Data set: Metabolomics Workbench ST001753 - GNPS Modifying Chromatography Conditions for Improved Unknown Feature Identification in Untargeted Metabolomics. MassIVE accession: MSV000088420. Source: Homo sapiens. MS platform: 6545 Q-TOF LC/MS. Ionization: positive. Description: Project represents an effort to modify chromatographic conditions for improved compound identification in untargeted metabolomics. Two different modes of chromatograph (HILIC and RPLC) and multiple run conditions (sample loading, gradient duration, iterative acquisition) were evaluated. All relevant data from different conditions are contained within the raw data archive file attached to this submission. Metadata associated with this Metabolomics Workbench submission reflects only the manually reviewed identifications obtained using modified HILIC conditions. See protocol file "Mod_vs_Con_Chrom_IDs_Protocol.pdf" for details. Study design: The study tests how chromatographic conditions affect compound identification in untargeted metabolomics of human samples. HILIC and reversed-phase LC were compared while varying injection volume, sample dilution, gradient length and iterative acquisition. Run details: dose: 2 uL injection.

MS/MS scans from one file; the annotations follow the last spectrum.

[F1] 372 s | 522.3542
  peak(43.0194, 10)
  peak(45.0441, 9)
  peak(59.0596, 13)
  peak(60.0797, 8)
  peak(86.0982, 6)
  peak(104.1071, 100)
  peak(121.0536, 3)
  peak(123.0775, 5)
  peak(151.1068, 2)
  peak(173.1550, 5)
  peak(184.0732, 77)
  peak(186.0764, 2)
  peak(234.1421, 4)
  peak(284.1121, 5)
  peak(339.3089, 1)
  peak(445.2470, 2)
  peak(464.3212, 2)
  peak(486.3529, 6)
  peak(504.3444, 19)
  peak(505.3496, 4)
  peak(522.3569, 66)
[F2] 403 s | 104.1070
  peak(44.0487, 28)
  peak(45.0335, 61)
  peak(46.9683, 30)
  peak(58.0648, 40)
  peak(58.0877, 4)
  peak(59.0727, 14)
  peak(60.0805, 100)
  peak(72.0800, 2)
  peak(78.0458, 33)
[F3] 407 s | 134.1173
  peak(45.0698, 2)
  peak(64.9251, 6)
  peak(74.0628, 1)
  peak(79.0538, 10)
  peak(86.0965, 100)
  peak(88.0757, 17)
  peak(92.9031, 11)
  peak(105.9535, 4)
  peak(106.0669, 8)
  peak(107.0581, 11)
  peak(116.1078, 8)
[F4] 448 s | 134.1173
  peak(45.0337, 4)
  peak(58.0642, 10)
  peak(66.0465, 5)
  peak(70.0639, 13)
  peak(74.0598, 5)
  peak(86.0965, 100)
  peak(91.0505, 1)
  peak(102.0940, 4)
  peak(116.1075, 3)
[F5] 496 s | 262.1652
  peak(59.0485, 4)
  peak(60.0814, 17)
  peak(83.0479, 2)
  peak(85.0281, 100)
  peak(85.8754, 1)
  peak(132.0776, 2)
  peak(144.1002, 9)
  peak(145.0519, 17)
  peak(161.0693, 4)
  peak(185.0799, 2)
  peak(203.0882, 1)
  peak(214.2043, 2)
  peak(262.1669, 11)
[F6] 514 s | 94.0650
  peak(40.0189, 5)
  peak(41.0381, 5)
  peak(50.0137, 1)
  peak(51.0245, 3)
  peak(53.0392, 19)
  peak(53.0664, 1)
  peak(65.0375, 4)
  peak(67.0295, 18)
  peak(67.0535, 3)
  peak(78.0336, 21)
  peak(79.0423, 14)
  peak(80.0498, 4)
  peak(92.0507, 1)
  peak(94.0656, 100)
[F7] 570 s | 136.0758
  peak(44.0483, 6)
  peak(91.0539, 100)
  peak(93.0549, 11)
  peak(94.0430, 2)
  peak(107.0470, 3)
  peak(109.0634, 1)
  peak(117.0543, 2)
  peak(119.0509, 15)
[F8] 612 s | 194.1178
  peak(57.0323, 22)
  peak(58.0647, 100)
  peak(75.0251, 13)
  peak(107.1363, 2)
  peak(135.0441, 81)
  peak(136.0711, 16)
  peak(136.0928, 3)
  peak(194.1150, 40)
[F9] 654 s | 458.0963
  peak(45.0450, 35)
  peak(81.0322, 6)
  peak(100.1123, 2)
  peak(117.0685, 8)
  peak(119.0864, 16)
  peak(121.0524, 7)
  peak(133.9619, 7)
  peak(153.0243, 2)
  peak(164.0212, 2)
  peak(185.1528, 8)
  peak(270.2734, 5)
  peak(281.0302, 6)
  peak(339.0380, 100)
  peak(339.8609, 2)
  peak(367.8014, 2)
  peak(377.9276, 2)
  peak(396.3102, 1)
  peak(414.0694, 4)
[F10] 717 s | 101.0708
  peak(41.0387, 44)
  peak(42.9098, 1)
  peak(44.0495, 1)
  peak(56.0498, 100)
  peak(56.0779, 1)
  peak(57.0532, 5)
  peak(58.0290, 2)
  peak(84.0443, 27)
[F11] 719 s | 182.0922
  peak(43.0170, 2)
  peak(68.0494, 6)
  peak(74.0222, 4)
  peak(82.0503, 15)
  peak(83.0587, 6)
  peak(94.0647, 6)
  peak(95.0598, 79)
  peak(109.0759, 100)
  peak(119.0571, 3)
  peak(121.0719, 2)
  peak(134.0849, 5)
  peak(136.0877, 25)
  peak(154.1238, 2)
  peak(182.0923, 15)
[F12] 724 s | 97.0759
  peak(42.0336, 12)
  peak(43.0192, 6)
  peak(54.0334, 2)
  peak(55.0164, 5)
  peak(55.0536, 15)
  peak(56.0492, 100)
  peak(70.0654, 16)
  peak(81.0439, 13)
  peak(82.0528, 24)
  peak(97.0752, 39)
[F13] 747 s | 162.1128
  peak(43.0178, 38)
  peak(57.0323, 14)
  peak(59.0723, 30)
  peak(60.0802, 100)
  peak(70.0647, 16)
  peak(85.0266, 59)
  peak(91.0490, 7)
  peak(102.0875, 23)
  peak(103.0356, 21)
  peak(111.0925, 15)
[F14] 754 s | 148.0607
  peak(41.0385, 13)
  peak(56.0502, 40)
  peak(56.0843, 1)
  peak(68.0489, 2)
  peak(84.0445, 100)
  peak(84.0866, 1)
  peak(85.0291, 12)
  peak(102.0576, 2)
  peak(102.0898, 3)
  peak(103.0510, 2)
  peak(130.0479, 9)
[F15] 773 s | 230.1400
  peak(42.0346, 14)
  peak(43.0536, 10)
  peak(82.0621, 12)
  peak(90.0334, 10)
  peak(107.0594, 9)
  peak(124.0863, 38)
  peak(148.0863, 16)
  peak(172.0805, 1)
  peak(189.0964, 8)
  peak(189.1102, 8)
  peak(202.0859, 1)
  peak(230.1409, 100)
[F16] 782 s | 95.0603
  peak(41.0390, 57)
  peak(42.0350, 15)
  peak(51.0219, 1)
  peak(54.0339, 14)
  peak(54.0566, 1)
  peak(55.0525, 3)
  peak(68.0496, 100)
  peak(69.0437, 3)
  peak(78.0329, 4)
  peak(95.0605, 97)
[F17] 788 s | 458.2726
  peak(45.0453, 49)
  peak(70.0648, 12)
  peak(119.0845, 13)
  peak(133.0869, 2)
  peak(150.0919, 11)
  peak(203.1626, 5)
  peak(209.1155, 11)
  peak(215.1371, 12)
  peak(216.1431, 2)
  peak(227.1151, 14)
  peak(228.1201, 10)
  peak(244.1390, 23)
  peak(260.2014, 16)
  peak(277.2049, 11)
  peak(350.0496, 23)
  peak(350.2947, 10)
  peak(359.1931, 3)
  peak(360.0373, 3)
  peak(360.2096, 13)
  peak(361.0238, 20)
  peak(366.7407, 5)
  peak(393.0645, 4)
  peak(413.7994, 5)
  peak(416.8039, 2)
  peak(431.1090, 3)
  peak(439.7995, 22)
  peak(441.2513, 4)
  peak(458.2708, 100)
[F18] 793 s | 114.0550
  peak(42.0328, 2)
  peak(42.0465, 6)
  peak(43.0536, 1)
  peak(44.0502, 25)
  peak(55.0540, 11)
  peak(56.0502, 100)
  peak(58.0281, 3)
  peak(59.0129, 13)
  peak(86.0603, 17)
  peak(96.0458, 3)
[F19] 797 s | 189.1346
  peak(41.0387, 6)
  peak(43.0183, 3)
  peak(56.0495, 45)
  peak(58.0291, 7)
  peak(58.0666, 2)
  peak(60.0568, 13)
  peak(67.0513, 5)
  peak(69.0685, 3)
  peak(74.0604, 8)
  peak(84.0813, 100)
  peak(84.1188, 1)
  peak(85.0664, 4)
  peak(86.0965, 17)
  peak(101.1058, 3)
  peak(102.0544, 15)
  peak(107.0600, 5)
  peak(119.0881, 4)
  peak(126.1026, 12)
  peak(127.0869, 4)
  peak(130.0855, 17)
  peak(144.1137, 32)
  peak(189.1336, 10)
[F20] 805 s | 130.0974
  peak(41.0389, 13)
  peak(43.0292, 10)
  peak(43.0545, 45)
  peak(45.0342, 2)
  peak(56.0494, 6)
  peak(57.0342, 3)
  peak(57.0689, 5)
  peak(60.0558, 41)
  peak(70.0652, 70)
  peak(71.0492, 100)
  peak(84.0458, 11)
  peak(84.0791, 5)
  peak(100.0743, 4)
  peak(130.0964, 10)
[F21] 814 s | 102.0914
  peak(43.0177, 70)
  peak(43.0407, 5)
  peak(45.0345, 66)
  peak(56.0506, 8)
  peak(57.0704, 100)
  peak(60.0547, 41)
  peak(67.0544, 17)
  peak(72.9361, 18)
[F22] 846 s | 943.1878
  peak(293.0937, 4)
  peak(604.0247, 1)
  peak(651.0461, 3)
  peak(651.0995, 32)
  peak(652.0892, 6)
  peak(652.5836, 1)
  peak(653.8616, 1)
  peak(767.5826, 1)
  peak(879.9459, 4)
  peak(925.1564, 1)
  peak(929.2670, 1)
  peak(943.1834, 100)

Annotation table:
F1 (522.3542): Lipid: LPC 18:1 (C26H52NO7P, [M+H]+).
Peak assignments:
104.1071: C5H14NO+
184.0732: C5H15NO4P+
504.3444: C26H51NO6P+ (loss of H2O)
522.3569: precursor
F2 (104.1070): Level 3: C5H14NO | [M]+ | Choline or isomer | C[N+](C)(C)CCO.
Peak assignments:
44.0487: C2H6N+ (loss of C3H8O)
45.0335: C2H5O+ (loss of C3H9N)
58.0648: C3H8N+ (loss of C2H6O)
60.0805: C3H10N+ (loss of C2H4O)
F3 (134.1173): C6H16NO2+; most likely C6H15NO2 as [M+H]+. No structure assigned. Confidence 0.92.
Peak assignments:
86.0965: C5H12N+ (loss of CH4O2)
88.0757: C4H10NO+ (loss of C2H6O)
116.1078: C6H14NO+ (loss of H2O)
F4 (134.1173): C6H16NO2+; most likely C6H15NO2 as [M+H]+. No structure assigned. Likely class: Organonitrogen compounds.
Peak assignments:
58.0642: C3H8N+ (loss of C3H8O2)
74.0598: C3H8NO+ (loss of C3H8O)
86.0965: C5H12N+ (loss of CH4O2)
F5 (262.1652): Level 3: CAR 5:0;O | C12H23NO5 | [M+H]+.
Peak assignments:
60.0814: C3H10N+
85.0281: C4H5O2+
262.1669: precursor
F6 (94.0650): Ion formula C6H8N+; adduct and structure open. Likely class: Pyridines and derivatives.
Peak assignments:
40.0189: C2H2N+ (loss of C4H6)
41.0381: C3H5+ (loss of C3H3N)
53.0392: C4H5+ (loss of C2H3N)
67.0535: C5H7+ (loss of HCN)
78.0336: C5H4N+ (loss of CH4)
79.0423: C5H5N+•
80.0498: C5H6N+ (loss of CH2)
94.0656: precursor
Chance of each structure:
N-Methylpyridinium, C[n+]1ccccc1 as [M]+ (0.44)
2-Methylpyridine, Cc1ccccn1 as [M+H]+ (0.06)
none of these (0.50)
F7 (136.0758): Ion formula C8H10NO+; adduct and structure open. May be an in-source fragment. Confidence 0.96.
Peak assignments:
91.0539: C7H7+ (loss of CH3NO)
F8 (194.1178): C11H16NO2+; most likely C11H15NO2 as [M+H]+. No structure assigned.
Peak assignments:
58.0647: C3H8N+
135.0441: C8H7O2+ (loss of C3H9N)
Chance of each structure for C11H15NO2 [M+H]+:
1,3-Benzodioxolylbutanamine, CCC(N)Cc1ccc2c(c1)OCO2 (0.20)
none of these (0.80)
F9 (458.0963): No annotation.
F10 (101.0708): Ion formula C4H9N2O+; adduct and structure open. Confidence 1.00.
Peak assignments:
41.0387: C3H5+ (loss of CH4N2O)
56.0498: C3H6N+ (loss of CH3NO)
84.0443: C4H6NO+ (loss of NH3)
F11 (182.0922): C8H12N3O2+; most likely C8H11N3O2 as [M+H]+. No structure assigned. Likely class: Carboxylic acids and derivatives. Confidence 0.97.
Peak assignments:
68.0494: C4H6N+
94.0647: C6H8N+ (loss of C2H4N2O2)
95.0598: C5H7N2+ (loss of C3H5NO2)
109.0759: C6H9N2+ (loss of C2H3NO2)
136.0877: C7H10N3+ (loss of CH2O2)
182.0923: precursor
Chance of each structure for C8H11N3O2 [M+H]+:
CC1NC(C(=O)O)Cc2[nH]cnc21 (0.36)
CC1(C(=O)O)Cc2nc[nH]c2CN1 (0.10)
CC1(C(=O)O)NCCc2[nH]cnc21 (0.04)
Cn1cnc2c1CC(C(=O)O)NC2 (0.03)
none of these (0.47)
F12 (97.0759): Ion formula C5H9N2+; adduct and structure open. Likely class: Azoles.
Peak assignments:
42.0336: C2H4N+ (loss of C3H5N)
55.0536: C4H7+ (loss of CH2N2)
56.0492: C3H6N+ (loss of C2H3N)
70.0654: C4H8N+ (loss of HCN)
81.0439: C4H5N2+ (loss of CH4)
97.0752: precursor
F13 (162.1128): Carnitine, C7H16NO3, [M]+, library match (level 2). SMILES C[N+](C)(C)CC(O)CC(=O)O.
Peak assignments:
43.0178: C2H3O+
60.0802: C3H10N+ protonated trimethylamine
F14 (148.0607): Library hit: glutamic acid; C5H9NO4; [M+H]+; C(=O)(O)CCC(N)C(=O)O. Compound class: Organic acids and derivatives / Carboxylic acids and derivatives.
Peak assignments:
41.0385: C3H5+
56.0502: C3H6N+ (loss of C2H4O4)
84.0445: C4H6NO+ (loss of CH2O2 + H2O)
85.0291: C4H5O2+ (loss of CH5NO2)
F15 (230.1400): Ion formula C12H16N5+; adduct and structure open. Likely class: Diazines.
Peak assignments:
42.0346: C2H4N+
43.0536: C3H7+
90.0334: C6H4N+
107.0594: C6H7N2+
124.0863: C6H10N3+
148.0863: C8H10N3+ (loss of C4H6N2)
230.1409: precursor
F16 (95.0603): C5H7N2+; most likely C5H6N2 as [M+H]+. No structure assigned.
Peak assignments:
41.0390: C3H5+ (loss of C2H2N2)
54.0339: C3H4N+ (loss of C2H3N)
68.0496: C4H6N+ (loss of HCN)
95.0605: precursor
F17 (458.2726): Unassigned.
F18 (114.0550): Ion formula C5H8NO2+; adduct and structure open. May be an in-source fragment.
Peak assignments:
44.0502: C2H6N+ (loss of C3H2O2)
55.0540: C4H7+ (loss of CHNO2)
56.0502: C3H6N+ (loss of C2H2O2)
59.0129: C2H3O2+ (loss of C3H5N)
86.0603: C4H8NO+ (loss of CO)
F19 (189.1346): Tentative: Homoarginine (C7H16N4O2, [M+H]+), N=C(N)NCCCCC(N)C(=O)O, or a close isomer. Class: Organic acids and derivatives / Carboxylic acids and derivatives.
Peak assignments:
41.0387: C3H5+
43.0183: C2H3O+
56.0495: C3H6N+
84.0813: C5H10N+
86.0965: C5H12N+
126.1026: C6H12N3+ (loss of CH5NO2)
130.0855: C6H12NO2+ (loss of CH5N3)
144.1137: C6H14N3O+ (loss of CH3NO)
189.1336: precursor
F20 (130.0974): C5H12N3O+; most likely C5H11N3O as [M+H]+. No structure assigned. Confidence 0.95.
Peak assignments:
41.0389: C3H5+ (loss of C2H7N3O)
43.0545: C3H7+ (loss of C2H5N3O)
56.0494: C3H6N+ (loss of C2H6N2O)
57.0689: C4H9+ (loss of CH3N3O)
70.0652: C4H8N+ (loss of CH4N2O)
71.0492: C4H7O+ (loss of CH5N3)
130.0964: precursor
Chance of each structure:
4-guanidinobutanal, N=C(N)NCCCC=O as [M+H]+ (0.34)
1-(diaminomethylidene)pyrrolidin-1-ium-2-ol, NC(N)=[N+]1CCCC1O as [M+H]+ (0.11)
none of these (0.55)
F21 (102.0914): Ion formula C5H12NO+; adduct and structure open.
Peak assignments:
43.0177: C2H3O+ (loss of C3H9N)
57.0704: C4H9+ (loss of CH3NO)
67.0544: C5H7+ (loss of H2O + NH3)
F22 (943.1878): Unassigned.
